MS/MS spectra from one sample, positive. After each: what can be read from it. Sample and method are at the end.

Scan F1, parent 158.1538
57.0707 Th / 209 <C4H9+>
87.9222 Th / 106
92.0116 Th / 142
102.0917 Th / 213 <C5H12NO+ (loss of C4H8)>
158.1539 Th / 999 <precursor>
Call: C9H20NO+; most likely C9H19NO as [M+H]+. No structure assigned. (p = 0.91). Retention time: 48.7 min.
Chance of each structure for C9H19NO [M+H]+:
  N,N-dibutylformamide, CCCCN(C=O)CCCC: 35%
  none of these: 65%

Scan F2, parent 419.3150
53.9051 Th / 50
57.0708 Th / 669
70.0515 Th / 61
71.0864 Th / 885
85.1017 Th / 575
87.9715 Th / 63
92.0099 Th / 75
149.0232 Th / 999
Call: No annotation. Retention time: 48.2 min.

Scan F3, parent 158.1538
56.9441 Th / 94
57.0708 Th / 141 <C4H9+>
102.0917 Th / 306 <C5H12NO+ (loss of C4H8)>
158.1538 Th / 999 <precursor>
Call: C9H20NO+; most likely C9H19NO as [M+H]+. No structure assigned. (p = 0.93). Retention time: 48.5 min.
Chance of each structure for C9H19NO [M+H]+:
  N-tert-butyl-2,2-dimethylpropanamide, CC(C)(C)NC(=O)C(C)(C)C: 12%
  N,N-dibutylformamide, CCCCN(C=O)CCCC: 4%
  none of these: 84%

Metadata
MS platform: Q Exactive
Method: iterative inclusion list acquisition
Material: sewage sludge
Study: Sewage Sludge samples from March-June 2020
